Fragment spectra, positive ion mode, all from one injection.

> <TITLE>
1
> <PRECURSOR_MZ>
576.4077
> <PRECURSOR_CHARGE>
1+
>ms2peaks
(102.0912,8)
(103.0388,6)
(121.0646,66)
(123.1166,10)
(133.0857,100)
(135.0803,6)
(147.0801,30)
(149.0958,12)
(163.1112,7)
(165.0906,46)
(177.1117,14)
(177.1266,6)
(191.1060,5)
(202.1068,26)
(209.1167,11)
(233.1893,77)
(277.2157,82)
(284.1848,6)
Ion formula C30H58NO9+; adduct and structure open. Retention 960 s.
Annotated peaks: 103.0388: C4H7O3+ | 121.0646: C8H9O+ | 123.1166: C9H15+ | 133.0857: C6H13O3+ | 135.0803: C9H11O+ | 147.0801: C10H11O+ | 149.0958: C10H13O+ | 163.1112: C11H15O+ | 165.0906: C10H13O2+ | 177.1117: C8H17O4+ | 177.1266: C12H17O+ | 191.1060: C12H15O2+ | 202.1068: C9H16NO4+ | 209.1167: C12H17O3+ | 233.1893: C16H25O+ | 277.2157: C18H29O2+ | 284.1848: C15H26NO4+

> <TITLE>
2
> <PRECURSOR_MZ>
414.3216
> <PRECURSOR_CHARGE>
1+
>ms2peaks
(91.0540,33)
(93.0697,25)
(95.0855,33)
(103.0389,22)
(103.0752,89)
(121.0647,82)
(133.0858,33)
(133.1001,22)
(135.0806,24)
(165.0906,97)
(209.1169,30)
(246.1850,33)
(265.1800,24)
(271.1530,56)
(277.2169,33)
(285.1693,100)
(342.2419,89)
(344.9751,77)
Ion formula C23H44NO5+; adduct and structure open. Retention 1125 s.
Annotated peaks: 91.0540: C7H7+ | 93.0697: C7H9+ | 95.0855: C7H11+ | 103.0389: C4H7O3+ | 103.0752: C5H11O2+ | 121.0647: C8H9O+ | 133.1001: C10H13+ | 135.0806: C9H11O+ | 165.0906: C10H13O2+ | 209.1169: C12H17O3+ | 271.1530: C14H23O5+ | 285.1693: C15H25O5+

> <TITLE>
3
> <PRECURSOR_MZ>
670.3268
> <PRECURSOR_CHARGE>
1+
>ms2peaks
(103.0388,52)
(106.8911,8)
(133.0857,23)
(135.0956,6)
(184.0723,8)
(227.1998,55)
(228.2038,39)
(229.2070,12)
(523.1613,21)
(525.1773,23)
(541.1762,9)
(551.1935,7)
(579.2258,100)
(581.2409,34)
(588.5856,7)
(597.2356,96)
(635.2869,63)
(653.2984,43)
Precursor ion composition C35H41FN9O4+; no structure assigned. Retention 1067 s.
Annotated peaks: 103.0388: C4H7O3+ | 525.1773: C27H22FN8O3+ | 541.1762: C27H22FN8O4+ | 581.2409: C31H30FN8O3+ loss of C4H11NO | 597.2356: C31H30FN8O4+ loss of C4H11N | 635.2869: C35H36FN8O3+ loss of H2O + NH3 | 653.2984: C35H38FN8O4+ loss of NH3

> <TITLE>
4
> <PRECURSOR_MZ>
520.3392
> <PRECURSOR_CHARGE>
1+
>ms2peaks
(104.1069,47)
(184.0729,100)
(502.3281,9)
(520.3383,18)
Level 3: LPC 18:2 | C26H50NO7P | [M+H]+. Retention 1116 s.
Annotated peaks: 104.1069: C5H14NO+ | 184.0729: C5H15NO4P+ | 502.3281: C26H49NO6P+ loss of H2O | 520.3383: precursor

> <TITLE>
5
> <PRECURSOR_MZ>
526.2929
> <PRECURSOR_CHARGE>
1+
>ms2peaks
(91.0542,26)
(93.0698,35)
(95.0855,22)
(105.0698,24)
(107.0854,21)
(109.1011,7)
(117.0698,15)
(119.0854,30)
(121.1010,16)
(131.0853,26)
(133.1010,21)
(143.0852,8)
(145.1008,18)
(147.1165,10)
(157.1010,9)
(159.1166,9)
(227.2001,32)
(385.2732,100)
lysophosphatidylethanolamine; LPE 22:6; C27H44NO7P; [M+H]+. Retention 1068 s.
Annotated peaks: 91.0542: C7H7+ | 93.0698: C7H9+ | 95.0855: C7H11+ | 105.0698: C8H9+ | 107.0854: C8H11+ | 109.1011: C8H13+ | 117.0698: C9H9+ | 119.0854: C9H11+ | 121.1010: C9H13+ | 131.0853: C10H11+ | 133.1010: C10H13+ | 143.0852: C11H11+ | 145.1008: C11H13+ | 147.1165: C11H15+ | 157.1010: C12H13+ | 159.1166: C12H15+ | 227.2001: C14H27O2+ | 385.2732: C25H37O3+

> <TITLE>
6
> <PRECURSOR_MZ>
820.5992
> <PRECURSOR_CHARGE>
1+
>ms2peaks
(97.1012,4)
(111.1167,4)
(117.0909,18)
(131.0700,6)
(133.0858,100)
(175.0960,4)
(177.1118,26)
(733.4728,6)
C40H86NO15+; most likely C40H82O15 as [M+NH4]+. No structure assigned. Retention 1082 s.
Candidates for C40H82O15 [M+NH4]+, with the chance of each: CCCCCCCCCCCCOCCOCCOCCOCCOCCOCCOCCOCCOCCOCCOCCOCCOCCOCCO (0.45) | none of these (0.55)
Annotated peaks: 97.1012: C7H13+ | 117.0909: C6H13O2+ | 131.0700: C6H11O3+ | 133.0858: C6H13O3+ | 177.1118: C8H17O4+

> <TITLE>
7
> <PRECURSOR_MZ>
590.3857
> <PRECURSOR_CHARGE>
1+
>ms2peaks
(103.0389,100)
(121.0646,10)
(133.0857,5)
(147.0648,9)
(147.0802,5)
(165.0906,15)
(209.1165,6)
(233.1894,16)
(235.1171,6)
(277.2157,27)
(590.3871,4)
C30H56NO10+; most likely C30H52O10 as [M+NH4]+. No structure assigned. Retention 1014 s.
Candidates for C30H52O10 [M+NH4]+, with the chance of each: CC(C)(C)CC(C)(C)c1ccc(OCCOCCOCCOCCOCCOCCOCCOCC(=O)O)cc1 (in silico) (0.20) | CCCCCCCCc1ccc(OCCOCCOCCOCCOCCOCCOCCOCC(=O)O)cc1 (0.08) | none of these (0.72)
Annotated peaks: 103.0389: C4H7O3+ | 121.0646: C8H9O+ | 133.0857: C6H13O3+ | 147.0648: C6H11O4+ | 147.0802: C10H11O+ | 165.0906: C10H13O2+ | 209.1165: C12H17O3+ | 233.1894: C16H25O+ | 235.1171: C10H19O6+ | 277.2157: C18H29O2+ | 590.3871: precursor

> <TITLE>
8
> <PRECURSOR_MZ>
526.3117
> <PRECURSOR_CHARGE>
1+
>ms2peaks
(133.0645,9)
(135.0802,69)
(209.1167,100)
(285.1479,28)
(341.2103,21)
C31H44NO6+; most likely C31H40O6 as [M+NH4]+. No structure assigned. Retention 982 s.
Candidates for C31H40O6 [M+NH4]+, with the chance of each: CC(C)(C)c1ccc(OCC(O)COc2ccc(C(C)(C)c3ccc(OCC(O)CO)cc3)cc2)cc1 (in silico) (0.21) | none of these (0.79)
Annotated peaks: 133.0645: C9H9O+ | 135.0802: C9H11O+ | 209.1167: C12H17O3+ | 285.1479: C18H21O3+ | 341.2103: C22H29O3+

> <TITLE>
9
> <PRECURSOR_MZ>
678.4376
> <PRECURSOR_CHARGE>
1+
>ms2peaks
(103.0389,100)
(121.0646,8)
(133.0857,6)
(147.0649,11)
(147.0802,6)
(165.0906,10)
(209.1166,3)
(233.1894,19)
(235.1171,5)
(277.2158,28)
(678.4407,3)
C34H64NO12+; most likely C34H60O12 as [M+NH4]+. No structure assigned. Retention 973 s.
Candidates for C34H60O12 [M+NH4]+, with the chance of each: CC(C)(C)CC(C)(C)c1ccc(OCCOCCOCCOCCOCCOCCOCCOCCOCCOCC(=O)O)cc1 (in silico) (0.14) | CCCCCCCCc1ccc(OCCOCCOCCOCCOCCOCCOCCOCCOCCOCC(=O)O)cc1 (0.14) | none of these (0.72)
Annotated peaks: 103.0389: C4H7O3+ | 121.0646: C8H9O+ | 133.0857: C6H13O3+ | 147.0649: C6H11O4+ | 147.0802: C10H11O+ | 165.0906: C10H13O2+ | 233.1894: C16H25O+ | 235.1171: C10H19O6+ | 277.2158: C18H29O2+ | 678.4407: precursor

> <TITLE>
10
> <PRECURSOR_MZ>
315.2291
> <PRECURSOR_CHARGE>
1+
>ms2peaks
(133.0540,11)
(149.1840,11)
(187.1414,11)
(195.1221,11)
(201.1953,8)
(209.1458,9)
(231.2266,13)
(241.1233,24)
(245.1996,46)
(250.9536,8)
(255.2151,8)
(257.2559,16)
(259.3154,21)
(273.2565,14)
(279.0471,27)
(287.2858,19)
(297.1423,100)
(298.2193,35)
Unknown. Retention 1050 s.

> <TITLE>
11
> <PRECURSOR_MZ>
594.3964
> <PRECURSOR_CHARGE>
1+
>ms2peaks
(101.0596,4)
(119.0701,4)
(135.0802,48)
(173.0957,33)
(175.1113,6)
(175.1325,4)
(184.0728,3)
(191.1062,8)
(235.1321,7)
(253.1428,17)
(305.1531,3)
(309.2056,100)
C33H56NO8+; most likely C33H52O8 as [M+NH4]+. No structure assigned. Retention 1034 s.
Candidates for C33H52O8 [M+NH4]+, with the chance of each: CCCCOCCOCC(O)COc1ccc(C(C)(C)c2ccc(OCC(O)COCCOCCCC)cc2)cc1 (in silico) (0.21) | none of these (0.79)
Annotated peaks: 135.0802: C9H11O+ | 173.0957: C12H13O+ | 175.1113: C12H15O+ | 191.1062: C12H15O2+ | 235.1321: C14H19O3+ | 253.1428: C14H21O4+ | 309.2056: C18H29O4+

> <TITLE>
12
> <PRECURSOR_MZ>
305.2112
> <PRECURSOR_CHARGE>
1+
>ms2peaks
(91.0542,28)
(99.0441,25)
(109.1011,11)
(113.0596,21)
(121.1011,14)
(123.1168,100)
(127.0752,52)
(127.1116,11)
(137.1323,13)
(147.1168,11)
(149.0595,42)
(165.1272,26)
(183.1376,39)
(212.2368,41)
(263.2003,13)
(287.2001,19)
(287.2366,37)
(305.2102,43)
C19H29O3+; most likely C19H28O3 as [M+H]+. No structure assigned. Retention 1076 s.
Annotated peaks: 91.0542: C7H7+ | 99.0441: C5H7O2+ | 109.1011: C8H13+ | 113.0596: C6H9O2+ | 121.1011: C9H13+ | 123.1168: C9H15+ | 127.0752: C7H11O2+ | 127.1116: C8H15O+ | 137.1323: C10H17+ | 147.1168: C11H15+ | 149.0595: C9H9O2+ | 165.1272: C11H17O+ | 183.1376: C11H19O2+ | 263.2003: C17H27O2+ loss of C2H2O | 287.2001: C19H27O2+ loss of H2O | 305.2102: precursor

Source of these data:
Organism: Homo sapiens
Acquired on: LTQ Orbitrap Velos
Study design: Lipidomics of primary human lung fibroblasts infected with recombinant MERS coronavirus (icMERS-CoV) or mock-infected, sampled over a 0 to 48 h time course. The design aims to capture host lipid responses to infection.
Treatment: icMERS-CoV infection
Time: 24 h
Material: primary lung fibroblasts
Method: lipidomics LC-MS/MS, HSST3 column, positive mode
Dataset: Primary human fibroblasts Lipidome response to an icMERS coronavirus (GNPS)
